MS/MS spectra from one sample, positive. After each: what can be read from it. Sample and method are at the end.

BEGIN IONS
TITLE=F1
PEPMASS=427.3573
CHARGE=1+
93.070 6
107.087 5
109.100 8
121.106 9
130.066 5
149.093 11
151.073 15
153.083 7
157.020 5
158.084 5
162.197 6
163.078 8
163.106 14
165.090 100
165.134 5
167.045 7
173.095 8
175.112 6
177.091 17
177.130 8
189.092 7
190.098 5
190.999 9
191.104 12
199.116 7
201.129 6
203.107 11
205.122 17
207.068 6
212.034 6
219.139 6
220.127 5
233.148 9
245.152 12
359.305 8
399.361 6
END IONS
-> Ion formula C29H47O2+; adduct and structure open. Class: Prenol lipids. It comes off at 12.1 min.
Peaks: 399.361 C28H47O+ loss of CO; 245.152 C16H21O2+; 219.139 C14H19O2+; 205.122 C13H17O2+; 203.107 C13H15O2+; 177.091 C11H13O2+; 175.112 C12H15O+; 173.095 C12H13O+; 165.090 C10H13O2+; 109.100 C8H13+; 93.070 C7H9+
Possible structures for C29H46O2 [M+H]+ (probability): CC(C)=CCCC(C)=CCCC(C)CCCC1(C)CCc2c(C)c(O)c(C)c(C)c2O1 (0.13); CC(C)=CCCC(C)CCCC(C)=CCCC1(C)CCc2c(C)c(O)c(C)c(C)c2O1 (in silico) (0.04); none of these (0.83)

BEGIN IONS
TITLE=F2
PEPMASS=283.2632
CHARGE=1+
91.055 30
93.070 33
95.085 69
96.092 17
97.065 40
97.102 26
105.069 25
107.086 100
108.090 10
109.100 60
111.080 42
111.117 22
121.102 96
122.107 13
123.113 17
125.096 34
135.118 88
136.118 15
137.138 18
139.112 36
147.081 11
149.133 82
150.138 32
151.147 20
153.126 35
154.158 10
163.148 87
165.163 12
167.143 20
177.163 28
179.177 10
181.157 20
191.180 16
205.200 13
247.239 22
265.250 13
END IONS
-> C18H35O2+; most likely C18H34O2 as [M+H]+. No structure assigned. It comes off at 10.2 min.
Peaks: 167.143 C11H19O+; 165.163 C12H21+; 151.147 C11H19+; 149.133 C11H17+; 139.112 C9H15O+; 135.118 C10H15+; 125.096 C8H13O+; 121.102 C9H13+; 111.117 C8H15+; 111.080 C7H11O+; 109.100 C8H13+; 107.086 C8H11+; 105.069 C8H9+; 97.102 C7H13+; 97.065 C6H9O+; 95.085 C7H11+; 93.070 C7H9+

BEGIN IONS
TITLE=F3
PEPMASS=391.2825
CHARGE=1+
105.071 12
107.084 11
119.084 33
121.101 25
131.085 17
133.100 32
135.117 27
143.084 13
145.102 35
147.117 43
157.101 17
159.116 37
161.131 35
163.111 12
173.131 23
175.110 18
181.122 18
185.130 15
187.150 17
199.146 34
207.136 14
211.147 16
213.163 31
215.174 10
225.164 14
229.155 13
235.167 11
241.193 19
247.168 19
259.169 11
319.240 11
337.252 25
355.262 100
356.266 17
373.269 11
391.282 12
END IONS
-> C24H39O4+; most likely C24H38O4 as [M+H]+. No structure assigned. Class: Steroids and steroid derivatives. It comes off at 7.5 min.
Peaks: 391.282 C24H39O4+ (precursor); 355.262 C24H35O2+ loss of 2 H2O; 337.252 C24H33O+ loss of 3 H2O; 319.240 C24H31+ loss of H8O4; 259.169 C17H23O2+; 247.168 C16H23O2+; 241.193 C18H25+; 213.163 C16H21+; 211.147 C16H19+; 207.136 C13H19O2+; 199.146 C15H19+; 181.122 C11H17O2+; 163.111 C11H15O+; 159.116 C12H15+; 157.101 C12H13+; 147.117 C11H15+; 145.102 C11H13+; 135.117 C10H15+; 133.100 C10H13+; 131.085 C10H11+; 121.101 C9H13+; 119.084 C9H11+; 105.071 C8H9+
Possible structures (probability): CC(CCC(=O)O)C1CCC2C3CC(=O)C4CC(O)CCC4(C)C3CCC12C as [M+H]+ (0.16); 3beta,7beta-Dihydroxychol-5-en-24-oic Acid, CC(CCC(=O)O)C1CCC2C3C(O)C=C4CC(O)CCC4(C)C3CCC12C as [M+H]+ (0.06); Muricholic acid, CC(CCC(=O)O)C1CCC2C3C(O)C(O)C4CC(O)CCC4(C)C3CCC12C as [M+H-H2O]+ (0.04); 12alpha-hydroxy-3-oxo-5beta-cholan-24-oate, CC(CCC(=O)O)C1CCC2C3CCC4CC(=O)CCC4(C)C3CC(O)C12C as [M+H]+ (0.04); none of these (0.70)

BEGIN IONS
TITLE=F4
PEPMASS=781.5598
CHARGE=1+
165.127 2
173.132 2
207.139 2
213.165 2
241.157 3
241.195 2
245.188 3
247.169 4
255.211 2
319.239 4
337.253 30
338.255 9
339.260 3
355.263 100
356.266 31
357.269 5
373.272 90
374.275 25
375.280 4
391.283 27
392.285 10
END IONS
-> Ion formula C48H77O8+; adduct and structure open. Class: Steroids and steroid derivatives. It comes off at 7.7 min.
Peaks: 391.283 C24H39O4+; 373.272 C24H37O3+; 355.263 C24H35O2+; 337.253 C24H33O+

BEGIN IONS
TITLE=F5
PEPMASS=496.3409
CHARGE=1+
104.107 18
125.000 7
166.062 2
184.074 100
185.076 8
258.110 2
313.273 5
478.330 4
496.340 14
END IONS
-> Lipid: LPC 16:0 (C24H50NO7P, [M+H]+). The spectrum gives chain length, not branching or attachment site. It comes off at 9.1 min.
Peaks: 496.340 C24H51NO7P+ (precursor); 313.273 C19H37O3+; 184.074 C5H15NO4P+; 125.000 C2H6O4P+; 104.107 C5H14NO+

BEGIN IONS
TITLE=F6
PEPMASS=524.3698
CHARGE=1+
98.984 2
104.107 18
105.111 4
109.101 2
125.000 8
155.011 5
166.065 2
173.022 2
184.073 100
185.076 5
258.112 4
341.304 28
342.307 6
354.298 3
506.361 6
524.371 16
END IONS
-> Lipid: LPC 18:0 (C26H54NO7P, [M+H]+). Branching and the place of the chain on the backbone are not determined. It comes off at 10.1 min.
Peaks: 524.371 C26H55NO7P+ (precursor); 506.361 C26H53NO6P+ loss of H2O; 341.304 C21H41O3+; 184.073 C5H15NO4P+; 155.011 C3H8O5P+; 125.000 C2H6O4P+; 104.107 C5H14NO+

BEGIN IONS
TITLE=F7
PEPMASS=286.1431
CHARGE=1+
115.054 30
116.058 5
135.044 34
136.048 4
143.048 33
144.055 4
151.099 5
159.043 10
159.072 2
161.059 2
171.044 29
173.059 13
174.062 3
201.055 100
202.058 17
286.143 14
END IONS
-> [M+H]+, C17H19NO3, O=C(C=CC=Cc1ccc2c(c1)OCO2)N1CCCCC1, Piperine [level 2]. Class: Alkaloids and derivatives. It comes off at 7.6 min.
Peaks: 286.143 C17H20NO3+ (precursor); 201.055 C12H9O3+ from *C(=O)C=CC=Cc1ccc2c(c1)OCO2; 173.059 C11H9O2+ from *C=CC=Cc1ccc2c(c1)OCO2; 171.044 C11H7O2+; 159.043 C10H7O2+; 143.048 C10H7O+; 135.044 C8H7O2+; 115.054 C9H7+

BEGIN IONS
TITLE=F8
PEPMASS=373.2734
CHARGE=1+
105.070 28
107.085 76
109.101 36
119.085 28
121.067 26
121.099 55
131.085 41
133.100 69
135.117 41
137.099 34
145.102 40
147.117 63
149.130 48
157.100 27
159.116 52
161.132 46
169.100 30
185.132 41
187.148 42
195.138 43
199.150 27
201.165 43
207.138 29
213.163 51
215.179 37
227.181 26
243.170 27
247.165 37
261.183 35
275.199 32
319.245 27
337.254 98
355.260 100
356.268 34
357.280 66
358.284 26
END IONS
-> Ion formula C24H37O3+; adduct and structure open. Class: Steroids and steroid derivatives. It comes off at 8.4 min.
Peaks: 356.268 C24H36O2+•; 355.260 C24H35O2+ loss of H2O; 337.254 C24H33O+ loss of 2 H2O; 275.199 C18H27O2+ loss of C6H10O; 261.183 C17H25O2+; 215.179 C16H23+; 213.163 C16H21+; 207.138 C13H19O2+; 201.165 C15H21+; 195.138 C12H19O2+; 187.148 C14H19+; 185.132 C14H17+; 169.100 C13H13+; 161.132 C12H17+; 159.116 C12H15+; 147.117 C11H15+; 135.117 C10H15+; 133.100 C10H13+; 131.085 C10H11+; 119.085 C9H11+; 109.101 C8H13+; 107.085 C8H11+; 105.070 C8H9+

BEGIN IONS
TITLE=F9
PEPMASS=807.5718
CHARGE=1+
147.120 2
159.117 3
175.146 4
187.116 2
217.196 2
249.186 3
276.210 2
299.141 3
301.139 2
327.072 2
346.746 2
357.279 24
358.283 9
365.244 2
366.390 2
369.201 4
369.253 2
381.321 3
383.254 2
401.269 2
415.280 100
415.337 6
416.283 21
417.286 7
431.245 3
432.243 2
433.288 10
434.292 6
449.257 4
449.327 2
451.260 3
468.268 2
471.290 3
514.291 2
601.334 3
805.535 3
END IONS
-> Ion formula C48H80NaO8+; adduct and structure open. Class: Steroids and steroid derivatives. It comes off at 8.3 min.
Peaks: 415.337 C31H43+; 415.280 C24H40NaO4+; 357.279 C24H37O2+

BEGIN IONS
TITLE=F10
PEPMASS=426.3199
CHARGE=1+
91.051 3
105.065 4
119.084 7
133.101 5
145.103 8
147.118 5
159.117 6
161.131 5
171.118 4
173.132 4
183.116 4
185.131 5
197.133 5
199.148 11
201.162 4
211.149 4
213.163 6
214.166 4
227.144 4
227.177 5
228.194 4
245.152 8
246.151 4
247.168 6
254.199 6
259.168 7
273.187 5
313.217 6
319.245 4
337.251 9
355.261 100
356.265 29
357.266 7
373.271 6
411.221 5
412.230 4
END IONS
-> C24H40O5, [M+NH4]+: cholic acid or an isomer (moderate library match). CC(CCC(=O)O)C1CCC2C3C(O)CC4CC(O)CCC4(C)C3CC(O)C12C. (Steroids and steroid derivatives). It comes off at 7.2 min.
Peaks: 373.271 C24H37O3+ loss of 2 H2O + NH3; 355.261 C24H35O2+ loss of H9NO3; 337.251 C24H33O+ loss of H11NO4; 319.245 C17H35O5+; 227.144 C16H19O+; 213.163 C16H21+; 211.149 C16H19+; 201.162 C15H21+; 199.148 C15H19+; 185.131 C14H17+; 173.132 C13H17+; 161.131 C12H17+; 159.117 C12H15+; 147.118 C11H15+; 133.101 C10H13+

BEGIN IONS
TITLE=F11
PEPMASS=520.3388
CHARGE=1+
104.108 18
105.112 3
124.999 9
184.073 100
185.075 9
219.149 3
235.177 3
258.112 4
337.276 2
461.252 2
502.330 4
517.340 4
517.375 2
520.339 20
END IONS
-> [M+H]+ of LPC 18:2, C26H50NO7P (rule-based lipid annotation). It comes off at 8.8 min.
Peaks: 520.339 C26H51NO7P+ (precursor); 502.330 C26H49NO6P+ loss of H2O; 184.073 C5H15NO4P+; 124.999 C2H6O4P+; 104.108 C5H14NO+

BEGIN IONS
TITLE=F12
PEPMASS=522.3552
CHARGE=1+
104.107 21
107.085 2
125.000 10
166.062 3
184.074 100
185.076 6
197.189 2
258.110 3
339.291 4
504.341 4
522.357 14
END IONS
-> lysophosphatidylcholine; LPC 18:1; C26H52NO7P; [M+H]+. It comes off at 9.4 min.
Peaks: 522.357 C26H53NO7P+ (precursor); 184.074 C5H15NO4P+; 125.000 C2H6O4P+; 104.107 C5H14NO+

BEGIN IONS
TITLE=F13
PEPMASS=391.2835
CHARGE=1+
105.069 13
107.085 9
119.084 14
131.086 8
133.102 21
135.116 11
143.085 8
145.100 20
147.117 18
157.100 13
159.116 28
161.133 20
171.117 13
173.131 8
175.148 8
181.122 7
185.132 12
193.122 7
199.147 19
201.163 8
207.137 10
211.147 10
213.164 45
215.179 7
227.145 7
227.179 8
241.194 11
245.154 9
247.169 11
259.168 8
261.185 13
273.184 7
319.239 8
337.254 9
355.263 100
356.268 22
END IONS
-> Putatively cholic acid (C24H40O5, [M+H-H2O]+): CC(CCC(=O)O)C1CCC2C3C(O)CC4CC(O)CCC4(C)C3CC(O)C12C Ambiguous: CC(CCC(=O)O)C1CCC2(O)C3C(O)CC4CC(O)CCC4(C)C3CCC12C fits too. Compound class: Steroids and steroid derivatives. It comes off at 7.1 min.
Peaks: 355.263 C24H35O2+ loss of 2 H2O; 273.184 C18H25O2+; 261.185 C17H25O2+; 259.168 C17H23O2+; 247.169 C16H23O2+; 245.154 C16H21O2+; 241.194 C18H25+; 227.179 C17H23+; 215.179 C16H23+; 213.164 C16H21+; 211.147 C16H19+; 207.137 C13H19O2+; 201.163 C15H21+; 199.147 C15H19+; 193.122 C12H17O2+; 185.132 C14H17+; 175.148 C13H19+; 173.131 C13H17+; 171.117 C13H15+; 161.133 C12H17+; 159.116 C12H15+; 157.100 C12H13+; 147.117 C11H15+; 145.100 C11H13+; 143.085 C11H11+; 135.116 C10H15+; 133.102 C10H13+; 131.086 C10H11+; 119.084 C9H11+; 107.085 C8H11+; 105.069 C8H9+

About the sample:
Organisms in the study include: Homo sapiens, Rattus norvegicus
Acquired on: maXis
Preparation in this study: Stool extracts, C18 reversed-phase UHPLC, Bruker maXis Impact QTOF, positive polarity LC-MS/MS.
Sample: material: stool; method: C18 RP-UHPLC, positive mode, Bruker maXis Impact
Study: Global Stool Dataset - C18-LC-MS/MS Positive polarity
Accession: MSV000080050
